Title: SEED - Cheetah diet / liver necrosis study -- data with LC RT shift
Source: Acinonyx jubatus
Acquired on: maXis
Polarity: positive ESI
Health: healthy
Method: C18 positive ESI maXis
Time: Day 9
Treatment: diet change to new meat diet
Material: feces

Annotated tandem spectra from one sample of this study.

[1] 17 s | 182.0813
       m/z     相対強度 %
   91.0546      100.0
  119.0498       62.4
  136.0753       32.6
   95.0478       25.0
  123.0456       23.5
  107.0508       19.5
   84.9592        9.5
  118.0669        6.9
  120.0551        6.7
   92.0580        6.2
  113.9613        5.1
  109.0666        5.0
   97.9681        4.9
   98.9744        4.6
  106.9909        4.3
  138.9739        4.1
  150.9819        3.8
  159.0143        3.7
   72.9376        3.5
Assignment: Tyrosine, C9H11NO3, [M+H]+, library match (level 2). SMILES NC(Cc1ccc(O)cc1)C(=O)O Alternative with the same formula: 3-Hydroxyphenylalanine (NC(Cc1cccc(O)c1)C(=O)O).
Annotated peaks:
  m/z 91.0546 C7H7+
  m/z 119.0498 C8H7O+
  m/z 136.0753 C8H10NO+

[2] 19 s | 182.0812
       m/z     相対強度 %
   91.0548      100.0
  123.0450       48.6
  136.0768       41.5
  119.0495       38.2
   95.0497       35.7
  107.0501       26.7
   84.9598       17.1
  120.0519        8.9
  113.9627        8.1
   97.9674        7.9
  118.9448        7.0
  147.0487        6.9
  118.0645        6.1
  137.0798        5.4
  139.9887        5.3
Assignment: Putatively Tyrosine (C9H11NO3, [M+H]+): NC(Cc1ccc(O)cc1)C(=O)O.
Annotated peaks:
  m/z 91.0548 C7H7+ benzyl/tropylium
  m/z 95.0497 C6H7O+ from *c1ccc(O)cc1
  m/z 107.0501 C7H7O+ hydroxybenzyl
  m/z 119.0495 C8H7O+
  m/z 123.0450 C7H7O2+
  m/z 136.0768 C8H10NO+ tyrosine immonium

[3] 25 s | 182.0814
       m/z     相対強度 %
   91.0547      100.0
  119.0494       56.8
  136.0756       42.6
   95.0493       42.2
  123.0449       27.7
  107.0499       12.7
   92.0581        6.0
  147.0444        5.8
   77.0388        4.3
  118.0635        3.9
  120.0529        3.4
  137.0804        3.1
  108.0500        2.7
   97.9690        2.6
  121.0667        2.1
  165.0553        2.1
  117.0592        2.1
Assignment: Level 2: Tyrosine | C9H11NO3 | [M+H]+ | NC(Cc1ccc(O)cc1)C(=O)O.
Annotated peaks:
  m/z 77.0388 C6H5+ phenyl
  m/z 91.0547 C7H7+ benzyl/tropylium
  m/z 95.0493 C6H7O+ from *c1ccc(O)cc1
  m/z 107.0499 C7H7O+ hydroxybenzyl
  m/z 119.0494 C8H7O+
  m/z 123.0449 C7H7O2+
  m/z 136.0756 C8H10NO+ tyrosine immonium
  m/z 147.0444 C9H7O2+
  m/z 165.0553 C9H9O3+

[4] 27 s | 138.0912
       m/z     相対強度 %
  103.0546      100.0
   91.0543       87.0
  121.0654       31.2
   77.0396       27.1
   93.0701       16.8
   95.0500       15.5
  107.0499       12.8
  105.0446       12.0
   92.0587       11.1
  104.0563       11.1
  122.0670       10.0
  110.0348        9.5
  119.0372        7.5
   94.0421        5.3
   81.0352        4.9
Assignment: The ion is C8H12NO+. Likely class: Benzene and substituted derivatives.
Annotated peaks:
  m/z 77.0396 C6H5+
  m/z 91.0543 C7H7+
  m/z 93.0701 C7H9+
  m/z 95.0500 C6H7O+
  m/z 103.0546 C8H7+
  m/z 107.0499 C7H7O+
  m/z 121.0654 C8H9O+

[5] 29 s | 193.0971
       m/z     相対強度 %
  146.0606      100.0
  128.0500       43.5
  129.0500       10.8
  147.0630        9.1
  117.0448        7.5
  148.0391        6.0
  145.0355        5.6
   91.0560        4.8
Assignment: The ion is C10H13N2O2+.
Annotated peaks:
  m/z 117.0448 C7H5N2+
  m/z 128.0500 C9H6N+
  m/z 146.0606 C9H8NO+
  m/z 148.0391 C8H6NO2+
Possible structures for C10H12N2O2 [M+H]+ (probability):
  3-(2-aminoethyl)-3-hydroxy-1H-indol-2-one, NCCC1(O)C(=O)Nc2ccccc21, p=17%
  none of these, p=83%

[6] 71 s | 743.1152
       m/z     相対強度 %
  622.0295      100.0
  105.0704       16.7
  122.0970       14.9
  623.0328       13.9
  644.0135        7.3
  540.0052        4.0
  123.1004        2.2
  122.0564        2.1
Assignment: Formula only (level 4): C32H19FN8O13, [M+H]+.

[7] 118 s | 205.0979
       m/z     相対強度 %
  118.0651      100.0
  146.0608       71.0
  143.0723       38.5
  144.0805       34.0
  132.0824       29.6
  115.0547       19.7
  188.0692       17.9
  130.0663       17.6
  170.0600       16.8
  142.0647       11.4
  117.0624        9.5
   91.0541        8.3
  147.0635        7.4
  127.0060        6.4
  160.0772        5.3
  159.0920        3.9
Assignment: C11H12N2O2, seen as [M+H]+. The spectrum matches Tryptophan, NC(Cc1c[nH]c2ccccc12)C(=O)O (MSI level 2).
Annotated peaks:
  m/z 91.0541 C7H7+
  m/z 115.0547 C9H7+
  m/z 118.0651 C8H8N+ from *c1c[nH]c2ccccc12
  m/z 142.0647 C10H8N+
  m/z 143.0723 C10H9N+•
  m/z 144.0805 C10H10N+
  m/z 146.0608 C9H8NO+
  m/z 159.0920 C10H11N2+ tryptophan immonium
  m/z 170.0600 C11H8NO+

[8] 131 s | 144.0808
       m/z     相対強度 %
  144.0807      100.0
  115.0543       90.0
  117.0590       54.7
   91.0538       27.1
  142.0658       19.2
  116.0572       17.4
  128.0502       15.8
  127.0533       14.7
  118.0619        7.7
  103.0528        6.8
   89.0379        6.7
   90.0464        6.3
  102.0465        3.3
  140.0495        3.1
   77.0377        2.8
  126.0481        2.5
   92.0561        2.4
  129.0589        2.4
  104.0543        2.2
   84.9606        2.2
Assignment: The ion is C10H10N+.
Annotated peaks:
  m/z 89.0379 C7H5+
  m/z 91.0538 C7H7+
  m/z 115.0543 C9H7+
  m/z 128.0502 C9H6N+
  m/z 144.0807 precursor
